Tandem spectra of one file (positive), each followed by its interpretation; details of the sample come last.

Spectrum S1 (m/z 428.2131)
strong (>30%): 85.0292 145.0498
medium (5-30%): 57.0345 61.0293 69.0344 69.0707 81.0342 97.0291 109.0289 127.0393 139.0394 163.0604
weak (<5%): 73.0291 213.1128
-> Ion C17H34NO11+, likely [M+NH4]+ of C17H30O11; structure open. Likely class: Fatty Acyls. (p = 0.96). Energy setting: 27.5.
Fragment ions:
m/z 213.1128 C11H17O4+
m/z 163.0604 C6H11O5+
m/z 145.0498 C6H9O4+
m/z 139.0394 C7H7O3+
m/z 127.0393 C6H7O3+
m/z 109.0289 C6H5O2+
m/z 97.0291 C5H5O2+
m/z 85.0292 C4H5O2+
m/z 81.0342 C5H5O+
m/z 73.0291 C3H5O2+
m/z 69.0707 C5H9+
m/z 69.0344 C4H5O+
m/z 61.0293 C2H5O2+
m/z 57.0345 C3H5O+
Ranked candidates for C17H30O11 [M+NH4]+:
CC(C)=CCOC1OC(COC2OC(CO)C(O)C(O)C2O)C(O)C(O)C1O 35%
Lentztrehalose B, CC(C)=CCOC1C(CO)OC(OC2OC(CO)C(O)C(O)C2O)C(O)C1O 3%
other 62%

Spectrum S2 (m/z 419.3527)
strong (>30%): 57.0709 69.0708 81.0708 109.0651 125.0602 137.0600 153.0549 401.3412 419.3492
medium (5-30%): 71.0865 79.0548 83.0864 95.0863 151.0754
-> Ion formula C27H47O3+; adduct and structure open. Likely class: Prenol lipids. (p = 1.00). Energy setting: 27.5.
Fragment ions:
m/z 419.3492 C27H47O3+ (precursor)
m/z 401.3412 C27H45O2+ loss of H2O
m/z 153.0549 C8H9O3+
m/z 151.0754 C9H11O2+
m/z 137.0600 C8H9O2+
m/z 125.0602 C7H9O2+
m/z 109.0651 C7H9O+
m/z 95.0863 C7H11+
m/z 83.0864 C6H11+
m/z 81.0708 C6H9+
m/z 79.0548 C6H7+
m/z 71.0865 C5H11+
m/z 69.0708 C5H9+
m/z 57.0709 C4H9+

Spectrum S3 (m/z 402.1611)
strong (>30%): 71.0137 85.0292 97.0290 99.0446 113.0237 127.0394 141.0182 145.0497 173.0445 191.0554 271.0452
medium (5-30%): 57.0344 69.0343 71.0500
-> Ion C14H28NO12+, likely [M+NH4]+ of C14H24O12; structure open. Likely class: Organooxygen compounds. (p = 0.99). Energy setting: 27.5.
Fragment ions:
m/z 271.0452 C11H11O8+
m/z 191.0554 C7H11O6+
m/z 173.0445 C7H9O5+
m/z 145.0497 C6H9O4+
m/z 141.0182 C6H5O4+
m/z 127.0394 C6H7O3+
m/z 113.0237 C5H5O3+
m/z 99.0446 C5H7O2+
m/z 97.0290 C5H5O2+
m/z 85.0292 C4H5O2+
m/z 71.0500 C4H7O+
m/z 71.0137 C3H3O2+
m/z 69.0343 C4H5O+
m/z 57.0344 C3H5O+
Ranked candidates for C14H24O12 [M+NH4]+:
COC(=O)C1OC(O)C(O)C(O)C1OC1OC(OC)C(OC)C(O)C1O 10%
COC1OC(OC)C(OC2OC(C(=O)O)C(OC)C(O)C2O)C(O)C1O (in silico) 7%
other 83%

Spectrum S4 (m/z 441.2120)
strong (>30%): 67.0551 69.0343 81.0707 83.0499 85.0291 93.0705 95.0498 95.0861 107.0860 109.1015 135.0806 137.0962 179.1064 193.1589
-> Ion C22H33O9+, likely [M+H]+ of C22H32O9; structure open. (p = 0.73). Energy setting: 27.5.
Fragment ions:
m/z 193.1589 C13H21O+
m/z 179.1064 C11H15O2+
m/z 137.0962 C9H13O+
m/z 135.0806 C9H11O+
m/z 109.1015 C8H13+
m/z 107.0860 C8H11+
m/z 95.0861 C7H11+
m/z 95.0498 C6H7O+
m/z 93.0705 C7H9+
m/z 85.0291 C4H5O2+
m/z 83.0499 C5H7O+
m/z 81.0707 C6H9+
m/z 69.0343 C4H5O+
m/z 67.0551 C5H7+

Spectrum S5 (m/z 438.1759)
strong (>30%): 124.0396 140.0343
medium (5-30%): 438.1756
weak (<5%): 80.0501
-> Tentative composition C21H28NO9+. (p = 0.84). Energy setting: 27.5.
Fragment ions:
m/z 438.1756 C21H28NO9+ (precursor)
m/z 140.0343 C6H6NO3+
m/z 124.0396 C6H6NO2+

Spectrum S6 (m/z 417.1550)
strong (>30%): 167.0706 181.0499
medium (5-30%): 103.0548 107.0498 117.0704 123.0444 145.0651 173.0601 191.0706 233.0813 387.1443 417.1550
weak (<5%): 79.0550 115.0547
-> Ion formula C22H25O8+; adduct and structure open. (p = 0.99). Energy setting: 27.5.
Fragment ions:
m/z 417.1550 C22H25O8+ (precursor)
m/z 387.1443 C21H23O7+ loss of CH2O
m/z 233.0813 C13H13O4+
m/z 191.0706 C11H11O3+
m/z 181.0499 C9H9O4+
m/z 173.0601 C11H9O2+
m/z 167.0706 C9H11O3+
m/z 145.0651 C10H9O+
m/z 123.0444 C7H7O2+
m/z 117.0704 C9H9+
m/z 115.0547 C9H7+
m/z 107.0498 C7H7O+
m/z 103.0548 C8H7+
m/z 79.0550 C6H7+

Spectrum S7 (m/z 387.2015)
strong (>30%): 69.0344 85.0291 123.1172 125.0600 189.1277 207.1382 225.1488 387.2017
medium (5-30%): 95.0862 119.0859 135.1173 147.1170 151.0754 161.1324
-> Ion C19H31O8+, likely [M+H]+ of C19H30O8; structure open. (p = 0.80). Energy setting: 27.5.
Fragment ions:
m/z 387.2017 C19H31O8+ (precursor)
m/z 225.1488 C13H21O3+
m/z 207.1382 C13H19O2+
m/z 189.1277 C13H17O+
m/z 161.1324 C12H17+
m/z 151.0754 C9H11O2+
m/z 147.1170 C11H15+
m/z 135.1173 C10H15+
m/z 125.0600 C7H9O2+
m/z 123.1172 C9H15+
m/z 119.0859 C9H11+
m/z 95.0862 C7H11+
m/z 85.0291 C4H5O2+
m/z 69.0344 C4H5O+
Ranked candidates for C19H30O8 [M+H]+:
CC(=O)C=C(O)C1=C(C)CC(OC2OC(CO)C(O)C(O)C2O)CC1(C)C 16%
CC(=O)C=CC12OC1(C)CC(OC1OC(CO)C(O)C(O)C1O)CC2(C)C 4%
other 80%

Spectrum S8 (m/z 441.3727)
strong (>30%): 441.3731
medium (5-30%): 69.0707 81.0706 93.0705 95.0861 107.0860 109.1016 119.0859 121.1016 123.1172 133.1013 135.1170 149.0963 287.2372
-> Ion C30H49O2+, likely [M+H]+ of C30H48O2; structure open. Likely class: Prenol lipids. (p = 0.81). Energy setting: 27.5.
Fragment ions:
m/z 441.3731 C30H49O2+ (precursor)
m/z 287.2372 C20H31O+
m/z 149.0963 C10H13O+
m/z 135.1170 C10H15+
m/z 133.1013 C10H13+
m/z 123.1172 C9H15+
m/z 121.1016 C9H13+
m/z 119.0859 C9H11+
m/z 109.1016 C8H13+
m/z 107.0860 C8H11+
m/z 95.0861 C7H11+
m/z 93.0705 C7H9+
m/z 81.0706 C6H9+
m/z 69.0707 C5H9+
Ranked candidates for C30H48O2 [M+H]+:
allobetulone, CC1(C)CCC23CCC4(C)C(CCC5C6(C)CCC(=O)C(C)(C)C6CCC54C)C2C1OC3 8%
Canophyllal, CC1C(=O)CCC2C1(C)CCC1C2(C)CCC2(C)C3CC(C)(C)CCC3(C=O)CCC12C 6%
other 86%

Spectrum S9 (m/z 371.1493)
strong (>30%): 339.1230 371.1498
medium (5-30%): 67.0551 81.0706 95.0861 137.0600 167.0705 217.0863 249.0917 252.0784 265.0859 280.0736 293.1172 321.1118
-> Ion formula C21H23O6+; adduct and structure open. (p = 0.97). Energy setting: 27.5.
Fragment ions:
m/z 371.1498 C21H23O6+ (precursor)
m/z 339.1230 C20H19O5+ loss of CH4O
m/z 293.1172 C19H17O3+ loss of C2H6O3
m/z 280.0736 C17H12O4+•
m/z 265.0859 C17H13O3+
m/z 252.0784 C16H12O3+•
m/z 249.0917 C17H13O2+
m/z 217.0863 C13H13O3+
m/z 167.0705 C9H11O3+
m/z 137.0600 C8H9O2+
m/z 95.0861 C7H11+
m/z 81.0706 C6H9+
m/z 67.0551 C5H7+

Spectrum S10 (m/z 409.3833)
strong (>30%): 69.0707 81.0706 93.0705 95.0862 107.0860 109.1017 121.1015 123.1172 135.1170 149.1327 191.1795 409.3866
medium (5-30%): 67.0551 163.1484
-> Ion formula C30H49+; adduct and structure open. (p = 1.00). Energy setting: 27.5.
Fragment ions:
m/z 409.3866 C30H49+ (precursor)
m/z 191.1795 C14H23+
m/z 163.1484 C12H19+
m/z 149.1327 C11H17+
m/z 135.1170 C10H15+
m/z 123.1172 C9H15+
m/z 121.1015 C9H13+
m/z 109.1017 C8H13+
m/z 107.0860 C8H11+
m/z 95.0862 C7H11+
m/z 93.0705 C7H9+
m/z 81.0706 C6H9+
m/z 69.0707 C5H9+
m/z 67.0551 C5H7+

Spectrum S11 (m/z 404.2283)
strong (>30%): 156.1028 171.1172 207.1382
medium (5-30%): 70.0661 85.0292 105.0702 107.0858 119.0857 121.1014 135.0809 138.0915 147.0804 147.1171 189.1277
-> Ion formula C19H34NO8+; adduct and structure open. Likely class: Prenol lipids. (p = 1.00). Energy setting: 27.5.
Fragment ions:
m/z 207.1382 C13H19O2+
m/z 189.1277 C13H17O+
m/z 171.1172 C13H15+
m/z 156.1028 C8H14NO2+
m/z 147.1171 C11H15+
m/z 147.0804 C10H11O+
m/z 135.0809 C9H11O+
m/z 121.1014 C9H13+
m/z 119.0857 C9H11+
m/z 107.0858 C8H11+
m/z 105.0702 C8H9+
m/z 85.0292 C4H5O2+

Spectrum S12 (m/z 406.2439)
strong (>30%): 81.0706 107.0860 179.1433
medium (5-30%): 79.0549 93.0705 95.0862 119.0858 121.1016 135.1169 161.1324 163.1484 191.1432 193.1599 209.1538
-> Ion C19H36NO8+, likely [M+NH4]+ of C19H32O8; structure open. (p = 1.00). Energy setting: 27.5.
Fragment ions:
m/z 209.1538 C13H21O2+
m/z 193.1599 C13H21O+
m/z 191.1432 C13H19O+
m/z 179.1433 C12H19O+
m/z 163.1484 C12H19+
m/z 161.1324 C12H17+
m/z 135.1169 C10H15+
m/z 121.1016 C9H13+
m/z 119.0858 C9H11+
m/z 107.0860 C8H11+
m/z 95.0862 C7H11+
m/z 93.0705 C7H9+
m/z 81.0706 C6H9+
m/z 79.0549 C6H7+

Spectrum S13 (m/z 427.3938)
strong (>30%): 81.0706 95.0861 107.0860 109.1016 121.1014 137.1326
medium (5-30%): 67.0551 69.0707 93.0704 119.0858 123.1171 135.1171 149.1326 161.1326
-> Ion C30H51O+, likely [M+H]+ of C30H50O; structure open. Likely class: Prenol lipids. (p = 0.95). Energy setting: 27.5.
Fragment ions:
m/z 161.1326 C12H17+
m/z 149.1326 C11H17+
m/z 137.1326 C10H17+
m/z 135.1171 C10H15+
m/z 123.1171 C9H15+
m/z 121.1014 C9H13+
m/z 119.0858 C9H11+
m/z 109.1016 C8H13+
m/z 107.0860 C8H11+
m/z 95.0861 C7H11+
m/z 93.0704 C7H9+
m/z 81.0706 C6H9+
m/z 69.0707 C5H9+
m/z 67.0551 C5H7+
Ranked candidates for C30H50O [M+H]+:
Friedelin, CC1C(=O)CCC2C1(C)CCC1C2(C)CCC2(C)C3CC(C)(C)CCC3(C)CCC12C 48%
Germanicol, CC1(C)C=C2C3CCC4C5(C)CCC(O)C(C)(C)C5CCC4(C)C3(C)CCC2(C)CC1 8%
CC1C(=O)CCC2C1(C)CCC1(C)C3(C)CCC4(C)CCC(C)(C)CC4C3CCC21C 5%
CC1CC(C)(C)CC2C1CCC1(C)C3CCC4(C)C(C)C(=O)CCC4C3(C)CCC21C 3%
other 36%

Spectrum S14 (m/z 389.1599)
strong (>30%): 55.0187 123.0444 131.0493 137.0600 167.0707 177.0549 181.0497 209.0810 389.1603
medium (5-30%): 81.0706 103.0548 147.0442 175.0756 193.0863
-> Ion formula C21H25O7+; adduct and structure open. (p = 0.99). Energy setting: 27.5.
Fragment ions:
m/z 389.1603 C21H25O7+ (precursor)
m/z 209.0810 C11H13O4+
m/z 193.0863 C11H13O3+
m/z 181.0497 C9H9O4+
m/z 177.0549 C10H9O3+
m/z 175.0756 C11H11O2+
m/z 167.0707 C9H11O3+
m/z 147.0442 C9H7O2+
m/z 137.0600 C8H9O2+
m/z 131.0493 C9H7O+
m/z 123.0444 C7H7O2+
m/z 103.0548 C8H7+
m/z 81.0706 C6H9+
m/z 55.0187 C3H3O+

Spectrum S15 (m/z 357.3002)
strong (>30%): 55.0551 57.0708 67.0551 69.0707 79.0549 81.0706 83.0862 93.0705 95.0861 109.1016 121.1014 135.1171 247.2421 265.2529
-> MG 18:1, C21H40O4, [M+H]+ (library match). Double-bond position and branching are not determined. Class: monoacylglycerol. Energy setting: 27.5.
Fragment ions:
m/z 265.2529 C18H33O+ loss of C3H8O3
m/z 247.2421 C18H31+
m/z 135.1171 C10H15+
m/z 121.1014 C9H13+
m/z 109.1016 C8H13+
m/z 95.0861 C7H11+
m/z 93.0705 C7H9+
m/z 83.0862 C6H11+
m/z 81.0706 C6H9+
m/z 79.0549 C6H7+
m/z 69.0707 C5H9+
m/z 67.0551 C5H7+
m/z 57.0708 C4H9+
m/z 55.0551 C4H7+

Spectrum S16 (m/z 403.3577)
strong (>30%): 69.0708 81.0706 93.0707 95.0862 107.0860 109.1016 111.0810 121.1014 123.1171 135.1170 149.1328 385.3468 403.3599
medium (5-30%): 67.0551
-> Ion formula C27H47O2+; adduct and structure open. (p = 0.99). Energy setting: 27.5.
Fragment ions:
m/z 403.3599 C27H47O2+ (precursor)
m/z 385.3468 C27H45O+ loss of H2O
m/z 149.1328 C11H17+
m/z 135.1170 C10H15+
m/z 123.1171 C9H15+
m/z 121.1014 C9H13+
m/z 111.0810 C7H11O+
m/z 109.1016 C8H13+
m/z 107.0860 C8H11+
m/z 95.0862 C7H11+
m/z 93.0707 C7H9+
m/z 81.0706 C6H9+
m/z 69.0708 C5H9+
m/z 67.0551 C5H7+

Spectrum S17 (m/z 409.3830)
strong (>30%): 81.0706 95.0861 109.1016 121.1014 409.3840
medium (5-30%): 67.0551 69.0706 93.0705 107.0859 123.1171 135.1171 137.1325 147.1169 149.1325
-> Ion formula C30H49+; adduct and structure open. (p = 1.00). Energy setting: 27.5.
Fragment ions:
m/z 409.3840 C30H49+ (precursor)
m/z 149.1325 C11H17+
m/z 147.1169 C11H15+
m/z 137.1325 C10H17+
m/z 135.1171 C10H15+
m/z 123.1171 C9H15+
m/z 121.1014 C9H13+
m/z 109.1016 C8H13+
m/z 107.0859 C8H11+
m/z 95.0861 C7H11+
m/z 93.0705 C7H9+
m/z 81.0706 C6H9+
m/z 69.0706 C5H9+
m/z 67.0551 C5H7+

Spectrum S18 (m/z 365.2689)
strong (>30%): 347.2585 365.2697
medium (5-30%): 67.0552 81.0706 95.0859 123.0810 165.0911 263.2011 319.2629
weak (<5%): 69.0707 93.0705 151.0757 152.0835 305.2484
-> Ion formula C22H37O4+; adduct and structure open. (p = 0.99). Energy setting: 27.5.
Fragment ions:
m/z 365.2697 C22H37O4+ (precursor)
m/z 347.2585 C22H35O3+ loss of H2O
m/z 319.2629 C21H35O2+ loss of CH2O2
m/z 305.2484 C20H33O2+ loss of C2H4O2
m/z 263.2011 C17H27O2+
m/z 165.0911 C10H13O2+
m/z 151.0757 C9H11O2+
m/z 123.0810 C8H11O+
m/z 95.0859 C7H11+
m/z 93.0705 C7H9+
m/z 81.0706 C6H9+
m/z 69.0707 C5H9+
m/z 67.0552 C5H7+

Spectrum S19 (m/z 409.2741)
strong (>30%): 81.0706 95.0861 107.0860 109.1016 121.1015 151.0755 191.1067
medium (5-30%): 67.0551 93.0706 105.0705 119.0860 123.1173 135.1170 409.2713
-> Tentative composition C27H37O3+. (p = 0.78). Energy setting: 27.5.
Fragment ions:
m/z 409.2713 C27H37O3+ (precursor)
m/z 191.1067 C12H15O2+
m/z 151.0755 C9H11O2+
m/z 135.1170 C10H15+
m/z 123.1173 C9H15+
m/z 121.1015 C9H13+
m/z 119.0860 C9H11+
m/z 109.1016 C8H13+
m/z 107.0860 C8H11+
m/z 105.0705 C8H9+
m/z 95.0861 C7H11+
m/z 93.0706 C7H9+
m/z 81.0706 C6H9+
m/z 67.0551 C5H7+

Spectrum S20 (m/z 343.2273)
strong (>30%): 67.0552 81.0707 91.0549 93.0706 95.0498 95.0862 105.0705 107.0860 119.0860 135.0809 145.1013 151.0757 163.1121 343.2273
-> Ion formula C22H31O3+; adduct and structure open. (p = 1.00). Energy setting: 27.5.
Fragment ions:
m/z 343.2273 C22H31O3+ (precursor)
m/z 163.1121 C11H15O+
m/z 151.0757 C9H11O2+
m/z 145.1013 C11H13+
m/z 135.0809 C9H11O+
m/z 119.0860 C9H11+
m/z 107.0860 C8H11+
m/z 105.0705 C8H9+
m/z 95.0862 C7H11+
m/z 95.0498 C6H7O+
m/z 93.0706 C7H9+
m/z 91.0549 C7H7+
m/z 81.0707 C6H9+
m/z 67.0552 C5H7+

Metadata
Species named by the depositors: Euonymus alatus
MS platform: Q Exactive
Dataset: Reference metabolome of Euonymus alatus, several tissues, redundant spectra removed
